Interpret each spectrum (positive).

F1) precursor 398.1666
strong (>30%): 70.0660 85.0292 [C4H5O2+] 97.0291 [C5H5O2+] 105.0189 [C3H5O4+] 109.0291 [C6H5O2+] 127.0395 [C6H7O3+] 145.0500 [C6H9O4+] 231.0506
medium (5-30%): 69.0344 [C4H5O+] 72.0816 73.0293 [C3H5O2+] 73.0657 [C4H9O+] 81.0343 [C5H5O+] 87.0084 [C3H3O3+] 99.0448 [C5H7O2+] 103.0396 [C4H7O3+] 128.0429 133.0865 [C6H13O3+] 137.0597 [C8H9O2+] 141.1026 159.0294 [C6H7O5+] 163.0605 [C6H11O5+] 169.0979 169.1343 249.0613 [C9H13O8+ loss of C6H15NO3] 307.1036 [C12H19O9+ loss of C3H9NO2]
weak (<5%): 129.0185 [C5H5O4+] 213.0399 [C9H9O6+ loss of C6H19NO5]
Composition C15H28NO11+; not identified further. Elutes at 8.1 min.

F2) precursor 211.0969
strong (>30%): 98.0608 139.0758 [C8H11O2+ loss of C3H4O2] 165.0552 [C9H9O3+ loss of C2H6O] 194.0810
medium (5-30%): 67.0551 [C5H7+ loss of C6H8O4] 69.0344 [C4H5O+ loss of C7H10O3] 69.0708 [C5H9+ loss of C6H6O4] 71.0500 [C4H7O+ loss of C7H8O3] 73.0292 [C3H5O2+ loss of C8H10O2] 79.0551 [C6H7+ loss of C5H8O4] 80.0503 81.0342 [C5H5O+ loss of C6H10O3] 81.0705 [C6H9+ loss of C5H6O4] 91.0551 [C7H7+ loss of C4H8O4] 95.0863 [C7H11+ loss of C4H4O4] 97.0658 [C6H9O+ loss of C5H6O3] 109.0651 [C7H9O+ loss of C4H6O3] 111.0446 [C6H7O2+ loss of C5H8O2] 124.0525 [C7H8O2+•] 133.1019 [C10H13+ loss of CH2O4] 136.0760 138.0915 148.0762 152.0708 166.0586 166.0865 193.0855 211.0950
C11H15O4+; most likely C11H14O4 as [M+H]+. No structure assigned. Elutes at 8.0 min.

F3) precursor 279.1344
strong (>30%): 120.0814 [C8H10N+ loss of C6H9NO4] 149.0238 [C8H5O3+ loss of C6H14N2O] 244.0977 [C14H14NO3+ loss of H2O + NH3] 279.1345 [precursor]
medium (5-30%): 57.0708 [C4H9+] 70.0660 [C4H8N+] 85.0291 [C4H5O2+ loss of C10H14N2O2] 120.0120 122.0971 [C8H12N+ loss of C6H7NO4] 136.0761 [C8H10NO+ loss of C6H9NO3] 138.0918 [C8H12NO+ loss of C6H7NO3] 148.0761 [C9H10NO+ loss of C5H9NO3] 150.0269 160.1120 [C11H14N+ loss of C3H5NO4] 166.0875 [C9H12NO2+ loss of C5H7NO2] 188.1074 [C12H14NO+ loss of C2H5NO3] 206.1179 [C12H16NO2+ loss of C2H3NO2] 232.0975 [C13H14NO3+ loss of CH5NO] 233.1293 [C13H17N2O2+ loss of CH2O2] 251.1396 [C13H19N2O3+ loss of CO] 261.1242 [C14H17N2O3+ loss of H2O] 262.1078 [C14H16NO4+ loss of NH3]
weak (<5%): 95.0863 [C7H11+ loss of C7H8N2O4] 97.0289 109.0291 121.0847 167.0344 [C8H7O4+ loss of C6H12N2] 216.1029 [C13H14NO2+ loss of CH5NO2]
Tentative composition C14H19N2O4+. Elutes at 7.7 min.

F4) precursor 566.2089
strong (>30%): 85.0291 [C4H5O2+] 91.0549 [C7H7+] 127.0395 [C6H7O3+] 145.0650 [C10H9O+] 179.0708 [C10H11O3+] 189.0550 [C11H9O3+] 225.0763 [C11H13O5+] 369.1190 [C17H21O9+ loss of C6H15NO6]
medium (5-30%): 69.0343 [C4H5O+] 81.0342 [C5H5O+] 92.0582 97.0291 [C5H5O2+] 109.0292 [C6H5O2+] 117.0703 [C9H9+] 145.0499 [C6H9O4+] 161.0602 [C10H9O2+] 163.0604 [C6H11O5+] 180.0739 207.0658 [C11H11O4+] 226.0806 351.1083 370.1222
weak (<5%): 73.0291 [C3H5O2+] 99.0446 146.0684 171.0448 190.0583 305.1022
C23H36NO15+; most likely C23H32O15 as [M+NH4]+. No structure assigned. Elutes at 7.7 min.

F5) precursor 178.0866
strong (>30%): 91.0549 [C7H7+ loss of C3H5NO2] 160.0760 [C10H10NO+ loss of H2O]
medium (5-30%): 118.0657 132.0449 [C8H6NO+ loss of C2H6O] 132.0812 [C9H10N+ loss of CH2O2] 142.0655 [C10H8N+ loss of 2 H2O] 147.0444 161.0798 178.0866 [precursor]
weak (<5%): 88.0222 105.0704 [C8H9+ loss of C2H3NO2] 115.0548 [C9H7+ loss of CH5NO2] 119.0497 119.0861 121.0654 [C8H9O+ loss of C2H3NO] 133.0483 133.0849 133.1013 134.0367 149.0601 161.0605
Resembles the [M+H]+ spectrum of N-Methylanthranilic Acid (CNc1ccccc1C(=O)O, m/z 152.0706); the precursor differs by +C2H2. Formula C10H11NO2, [M+H]+. Suggests C2H2 more (two carbons and a double bond). The link is tentative. Elutes at 7.8 min.

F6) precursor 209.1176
strong (>30%): 121.0653 [C8H9O+ loss of C4H8O2] 131.0861 [C10H11+ loss of C2H6O3] 149.0602 [C9H9O2+ loss of C3H8O] 149.0965 [C10H13O+ loss of C2H4O2] 177.0551 209.1165 [precursor]
medium (5-30%): 69.0707 [C5H9+ loss of C7H8O3] 71.0499 [C4H7O+ loss of C8H10O2] 79.0550 [C6H7+ loss of C6H10O3] 81.0706 [C6H9+ loss of C6H8O3] 83.0499 [C5H7O+ loss of C7H10O2] 91.0549 [C7H7+ loss of C5H10O3] 93.0706 [C7H9+ loss of C5H8O3] 95.0498 [C6H7O+ loss of C6H10O2] 97.0655 [C6H9O+ loss of C6H8O2] 103.0548 [C8H7+ loss of C4H10O3] 105.0704 [C8H9+ loss of C4H8O3] 107.0499 [C7H7O+ loss of C5H10O2] 107.0861 [C8H11+ loss of C4H6O3] 109.0653 [C7H9O+ loss of C5H8O2] 121.1016 [C9H13+ loss of C3H4O3] 122.0688 125.0965 [C8H13O+ loss of C4H4O2] 145.1015 [C11H13+ loss of CH2O2 + H2O] 151.1121 [C10H15O+ loss of C2H2O2] 163.1121 [C11H15O+ loss of CH2O2] 178.0586 191.1064
Composition C12H17O3+; not identified further. Elutes at 8.0 min.

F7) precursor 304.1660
strong (>30%): 72.0816 [C4H10N+ valine immonium] 188.0712 [C11H10NO2+ loss of C5H12N2O] 205.0978 [C11H13N2O2+ loss of C5H9NO] 304.1667 [precursor]
medium (5-30%): 55.0552 [C4H7+] 146.0605 [C9H8NO+ loss of C7H14N2O2] 189.0748 206.1012
weak (<5%): 73.0849 118.0657 127.0870 [C6H11N2O+ loss of C10H11NO2] 132.0813 [C9H10N+ loss of C7H12N2O3] 144.0812 [C10H10N+ loss of C6H12N2O3] 147.0638 159.0920 [C10H11N2+ tryptophan immonium]
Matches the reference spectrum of Val-trp. Formula C16H21N3O3, ion [M+H]+, structure CC(C)C(N)C(=O)NC(Cc1c[nH]c2ccccc12)C(=O)O. Regioisomers cannot be ruled out by MS2. Belongs to Organic acids and derivatives / Carboxylic acids and derivatives. Elutes at 7.7 min.

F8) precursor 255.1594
strong (>30%): 55.0188 [C3H3O+] 55.0551 [C4H7+] 81.0706 [C6H9+ loss of C8H14O4] 83.0863 [C6H11+ loss of C8H12O4] 93.0707 [C7H9+ loss of C7H14O4] 95.0863 [C7H11+ loss of C7H12O4] 111.0810 [C7H11O+ loss of C7H12O3] 121.0653 [C8H9O+ loss of C6H14O3] 219.1385 [C14H19O2+ loss of 2 H2O] 237.1483
medium (5-30%): 67.0551 [C5H7+ loss of C9H16O4] 71.0499 [C4H7O+ loss of C10H16O3] 79.0550 [C6H7+ loss of C8H16O4] 83.0499 [C5H7O+ loss of C9H16O3] 91.0548 [C7H7+ loss of C7H16O4] 97.0656 [C6H9O+ loss of C8H14O3] 101.0604 [C5H9O2+ loss of C9H14O2] 105.0705 [C8H9+ loss of C6H14O4] 107.0863 [C8H11+ loss of C6H12O4] 111.0446 [C6H7O2+ loss of C8H16O2] 119.0860 [C9H11+ loss of C5H12O4] 121.1017 [C9H13+ loss of C5H10O4] 125.0968 [C8H13O+ loss of C6H10O3] 129.0554 [C6H9O3+ loss of C8H14O] 131.0861 [C10H11+ loss of C4H12O4] 173.1330 [C13H17+ loss of CH6O4] 191.1437 [C13H19O+ loss of CH2O2 + H2O] 255.1573
Composition C14H23O4+; not identified further. Elutes at 7.9 min.

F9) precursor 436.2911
strong (>30%): 147.1172 [C11H15+] 203.1800 [C15H23+] 221.1905 [C15H25O+]
medium (5-30%): 85.0292 [C4H5O2+] 95.0862 [C7H11+] 105.0705 [C8H9+] 107.0863 [C8H11+] 109.1018 [C8H13+] 119.0860 [C9H11+] 121.1018 [C9H13+] 123.1177 [C9H15+] 133.1014 [C10H13+] 145.0503 [C6H9O4+] 148.1205 149.0237 [C8H5O3+] 149.1328 [C11H17+] 161.1329 [C12H17+] 163.0602 [C6H11O5+] 204.1835 222.1935
weak (<5%): 70.0658 81.0705 [C6H9+] 93.0705 101.0601 127.0391 135.1174 165.1279 [C11H17O+]
C21H42NO8+; most likely C21H38O8 as [M+NH4]+. No structure assigned. Likely class: Prenol lipids. Elutes at 7.8 min.

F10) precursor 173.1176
strong (>30%): 67.0552 [C5H7+ loss of C4H10O3] 71.0500 [C4H7O+ loss of C5H10O2] 93.0705 [C7H9+ loss of C2H8O3] 95.0862 [C7H11+ loss of C2H6O3] 109.1017 [C8H13+ loss of CH2O2 + H2O] 111.0810 [C7H11O+ loss of C2H6O2] 118.0657 119.0861 [C9H11+ loss of 3 H2O] 131.0862 137.0965 [C9H13O+ loss of 2 H2O] 155.1071 [C9H15O2+ loss of H2O]
medium (5-30%): 69.0343 [C4H5O+ loss of C5H12O2] 81.0706 [C6H9+ loss of C3H8O3] 86.0970 91.0549 [C7H7+ loss of C2H10O3] 95.0609 96.0893 110.0605 111.0444 [C6H7O2+ loss of C3H10O] 117.0708 128.0708 128.1073 132.0809 138.1000 145.1016 146.0604 156.0659 156.1014
Formula only (level 4): ion C9H17O3+; adduct uncertain. Elutes at 8.0 min.

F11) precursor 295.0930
strong (>30%): 88.0400 [C3H6NO2+] 94.0658 [C6H8N+] 146.0604 [C9H8NO+ loss of C4H7NO5] 174.0556 [C10H8NO2+ loss of C3H7NO4]
medium (5-30%): 70.0296 [C3H4NO+] 99.0085 [C4H3O3+ loss of C9H12N2O3] 104.0349 [C3H6NO3+ loss of C10H9NO3] 120.0450 [C7H6NO+ loss of C6H9NO5] 147.0639 150.0551 [C8H8NO2+ loss of C5H7NO4] 156.0296 174.0403 [C6H8NO5+ loss of C7H7NO] 175.0589 192.0660 [C10H10NO3+ loss of C3H5NO3] 202.0352 [C7H8NO6+ loss of C6H7N] 277.0828 [C13H13N2O5+ loss of H2O] 295.0912 [precursor]
weak (<5%): 74.0244 [C2H4NO2+] 95.0690 104.0500 [C7H6N+ loss of C6H9NO6] 107.0497 116.0348 [C4H6NO3+ loss of C9H9NO3] 130.0503 [C5H8NO3+ loss of C8H7NO3] 132.0448 [C8H6NO+ loss of C5H9NO5] 136.0761 [C8H10NO+ loss of C5H5NO5] 158.0450 [C6H8NO4+ loss of C7H7NO2] 184.0200 203.0387
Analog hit: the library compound | CC(=O)NC(CC(=O)c1ccccc1N)C(=O)O | [M+H]+ | delta +43.9898 | +CO2. Ion C13H15N2O6+, neutral C13H14N2O6. Likely change: a carboxyl group added. Treat the relationship as a lead only. Elutes at 7.7 min.

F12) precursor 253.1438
strong (>30%): 67.0551 [C5H7+ loss of C9H14O4] 71.0500 [C4H7O+ loss of C10H14O3] 79.0550 [C6H7+ loss of C8H14O4] 81.0344 [C5H5O+ loss of C9H16O3] 81.0707 [C6H9+ loss of C8H12O4] 85.0292 [C4H5O2+ loss of C10H16O2] 91.0549 [C7H7+ loss of C7H14O4] 93.0706 [C7H9+ loss of C7H12O4] 95.0863 [C7H11+ loss of C7H10O4] 99.0448 [C5H7O2+ loss of C9H14O2] 105.0705 [C8H9+ loss of C6H12O4] 109.0655 [C7H9O+ loss of C7H12O3] 111.0811 [C7H11O+ loss of C7H10O3] 119.0861 [C9H11+ loss of C5H10O4] 131.0861 [C10H11+ loss of C4H10O4] 133.1014 [C10H13+ loss of C4H8O4] 135.0811 [C9H11O+ loss of C5H10O3] 175.1119 [C12H15O+ loss of C2H6O3] 181.0865 [C10H13O3+ loss of C4H8O] 189.1277 [C13H17O+ loss of CH2O2 + H2O] 217.1231 [C14H17O2+ loss of 2 H2O] 235.1335 [C14H19O3+ loss of H2O] 253.1449 [precursor]
medium (5-30%): 97.0655 [C6H9O+ loss of C8H12O3] 98.9849 107.0861 [C8H11+ loss of C6H10O4] 117.0704 [C9H9+ loss of C5H12O4] 171.1173 [C13H15+ loss of CH6O4]
Composition C14H21O4+; not identified further. Elutes at 7.9 min.

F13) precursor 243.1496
strong (>30%): 107.0498 [C7H7O+ loss of C8H12N2] 243.1509 [precursor]
medium (5-30%): 94.0658 [C6H8N+ loss of C9H11NO] 108.0531 120.0813 [C8H10N+ loss of C7H9NO] 122.0970 [C8H12N+ loss of C7H7NO] 123.0809 [C8H11O+ loss of C7H8N2] 137.1076 [C8H13N2+ loss of C7H6O] 200.1079 [C13H14NO+ loss of C2H5N] 226.0871
weak (<5%): 79.0549 81.0342 81.0705 91.0549 95.0499 95.0862 96.0815 102.0919 105.0706 106.0657 121.0849 136.0762 [C8H10NO+ loss of C7H9N] 151.0759 162.0916 [C10H12NO+ loss of C5H7N] 212.1086 226.1275 227.0906
C15H19N2O+; most likely C15H18N2O as [M+H]+. No structure assigned. Elutes at 7.7 min.

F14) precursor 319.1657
strong (>30%): 255.1498 [C16H19N2O+ loss of CH2O2 + H2O] 301.1552 319.1650 [precursor]
medium (5-30%): 82.0659 [C5H8N+] 94.0658 [C6H8N+] 120.0813 [C8H10N+ loss of C9H13NO4] 122.0606 [C7H8NO+ loss of C10H15NO3] 132.0813 [C9H10N+ loss of C8H13NO4] 134.0969 [C9H12N+ loss of C8H11NO4] 148.0760 [C9H10NO+ loss of C8H13NO3] 150.0551 [C8H8NO2+ loss of C9H15NO2] 162.0918 [C10H12NO+ loss of C7H11NO3] 174.0919 [C11H12NO+ loss of C6H11NO3] 175.0976 176.1074 [C11H14NO+ loss of C6H9NO3] 192.1022 [C11H14NO2+ loss of C6H9NO2] 240.1260 256.1532 257.1653 [C16H21N2O+ loss of CH2O3] 265.1344 [C17H17N2O+ loss of 3 H2O] 273.1603 [C16H21N2O2+ loss of CH2O2] 283.1444 302.1585
weak (<5%): 133.0524 134.0603 [C8H8NO+ loss of C9H15NO3] 243.1507 [C15H19N2O+ loss of C2H4O3] 284.1502 286.0475
C17H23N2O4+; most likely C17H22N2O4 as [M+H]+. No structure assigned. Elutes at 7.7 min.
Structure candidates for C17H22N2O4 [M+H]+, most likely first: O=Cc1ccc(CO)n1CCCCCn1c(C=O)ccc1CO (in silico): 0.11 | CCc1c(Cc2[nH]c(C(=O)O)c(C)c2CC)[nH]c(C(=O)O)c1C: 0.03 | something else: 0.86

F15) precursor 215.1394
strong (>30%): 56.0504 [C3H6N+ loss of C7H13NO3] 80.0503 [C5H6N+ loss of C5H13NO3] 81.0343 [C5H5O+ loss of C5H14N2O2] 86.0972 [C5H12N+ loss of C5H7NO3] 137.0714 [C7H9N2O+ loss of C3H10O2] 169.0763 169.1342 [C9H17N2O+ loss of CH2O2]
medium (5-30%): 69.0707 [C5H9+ loss of C5H10N2O3] 70.0659 [C4H8N+ loss of C6H11NO3] 72.0816 [C4H10N+ loss of C6H9NO3] 95.0861 [C7H11+ loss of C3H8N2O3] 98.9848 101.0717 [C4H9N2O+ loss of C6H10O2] 110.0604 [C6H8NO+ loss of C4H11NO2] 113.0718 [C5H9N2O+ loss of C5H10O2] 133.0764 [C8H9N2+ loss of C2H10O3] 138.0550 [C7H8NO2+ loss of C3H11NO] 141.1390 [C8H17N2+ loss of C2H2O3] 170.0806 170.0964 170.1372 179.0831 186.0791 187.0867 188.0713 197.0931 198.1494 215.1393 [precursor]
C10H19N2O3+; most likely C10H18N2O3 as [M+H]+. No structure assigned. Likely class: Carboxylic acids and derivatives. Elutes at 7.9 min.

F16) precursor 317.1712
strong (>30%): 83.0611 [C4H7N2+] 84.0451 [C4H6NO+] 129.0664 [C5H9N2O2+ loss of C9H16O4] 130.0504 [C5H8NO3+ loss of C9H17NO3] 147.0768 [C5H11N2O3+ loss of C9H14O3] 170.1180 [C9H16NO2+ loss of C5H9NO4] 281.1503 [C14H21N2O4+ loss of 2 H2O]
medium (5-30%): 83.0862 [C6H11+] 97.1019 [C7H13+] 101.0716 [C4H9N2O+] 102.0556 [C4H8NO2+] 107.0861 [C8H11+] 125.0967 [C8H13O+ loss of C6H12N2O5] 153.0915 [C9H13O2+ loss of C5H12N2O4] 158.1179 [C8H16NO2+ loss of C6H9NO4] 171.1217 188.1289 [C9H18NO3+ loss of C5H7NO3] 189.1127 [C9H17O4+ loss of C5H8N2O2] 254.1393 [C13H20NO4+ loss of CH5NO2] 282.1591 299.1613 [C14H23N2O5+ loss of H2O] 300.1413 317.1738 [precursor]
weak (<5%): 55.0551 [C4H7+] 67.0550 [C5H7+] 79.0551 131.0540 135.0810 [C9H11O+ loss of C5H14N2O5]
C14H25N2O6+; most likely C14H24N2O6 as [M+H]+. No structure assigned. Likely class: Carboxylic acids and derivatives. Elutes at 7.8 min.
Structure candidates for C14H24N2O6 [M+H]+, most likely first: NC(=O)CCC(NC(=O)CCCCCCCC(=O)O)C(=O)O (in silico): 0.20 | something else: 0.80

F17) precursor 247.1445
strong (>30%): 161.1077 [C10H13N2+ loss of C4H6O2] 162.1155 [C10H14N2+•] 247.1449 [precursor]
medium (5-30%): 127.0395 163.1192 201.1390 [C13H17N2+ loss of CH2O2] 203.1549 [C13H19N2+ loss of CO2] 206.0819 229.1342 [C14H17N2O+ loss of H2O] 230.1384
weak (<5%): 69.0342 81.0343 [C5H5O+ loss of C9H14N2O] 85.0291 [C4H5O2+ loss of C10H14N2] 97.0292 [C5H5O2+ loss of C9H14N2] 105.0703 108.0813 [C7H10N+ loss of C7H9NO2] 109.0290 [C6H5O2+ loss of C8H14N2] 116.0713 144.0808 [C10H10N+ loss of C4H9NO2] 145.0652 [C10H9O+ loss of C4H10N2O] 160.0760 175.0762 178.0867 186.1155 189.0554 201.0912 204.1559 214.1098
Composition C14H19N2O2+; not identified further. Elutes at 7.8 min.

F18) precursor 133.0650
strong (>30%): 105.0705 [C8H9+ loss of CO] 133.0655 [precursor]
medium (5-30%): 79.0551 [C6H7+ loss of C3H2O] 91.0550 [C7H7+ loss of C2H2O] 92.0584 106.0739
weak (<5%): 55.0188 [C3H3O+ loss of C6H6] 60.0452 70.0660 88.0765 93.0708 98.0605 103.0549 [C8H7+ loss of CH2O] 106.0659 115.0548 [C9H7+ loss of H2O] 116.0712 131.0863
Composition C9H9O+; not identified further. Elutes at 7.9 min.

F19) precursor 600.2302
strong (>30%): 86.0972 241.0860 259.0974 [C15H15O4+] 421.1512 [C21H25O9+ loss of C6H13NO5]
medium (5-30%): 70.0659 72.0817 84.0814 85.0293 [C4H5O2+] 129.1026 147.1134 157.1336 209.0812 [C11H13O4+] 213.0914 [C14H13O2+] 227.0712 [C14H11O3+] 249.1132 [C14H17O4+] 260.1001 422.1523 600.2278 [precursor]
weak (<5%): 107.0497 [C7H7O+] 127.0394 [C6H7O3+] 137.0600 145.0505 177.0550 [C10H9O3+] 219.0660 [C12H11O4+] 242.0913 242.1495 249.0752 385.1272
Composition C27H38NO14+; not identified further. Elutes at 7.7 min.

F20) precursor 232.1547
strong (>30%): 196.1339 [C11H18NO2+ loss of 2 H2O] 214.1444 [C11H20NO3+ loss of H2O]
medium (5-30%): 62.0610 [C2H8NO+ loss of C9H14O3] 83.0863 [C6H11+ loss of C5H11NO4] 97.1019 [C7H13+ loss of C4H9NO4] 107.0863 [C8H11+ loss of C3H11NO4] 124.1126 [C8H14N+ loss of C3H8O4] 125.0967 [C8H13O+ loss of C3H9NO3] 197.1367 215.1476 216.1026 232.1548 [precursor]
weak (<5%): 55.0551 79.0551 [C6H7+ loss of C5H15NO4] 98.0610 146.0968 168.1383 170.1183 174.0918 187.0877 215.0825 215.1281
Composition C11H22NO4+; not identified further. Likely class: Hydroxy acids and derivatives. Elutes at 8.1 min.

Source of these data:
Organism: Cyrtopodium glutiniferum
Acquired on: Q Exactive Plus
Preparation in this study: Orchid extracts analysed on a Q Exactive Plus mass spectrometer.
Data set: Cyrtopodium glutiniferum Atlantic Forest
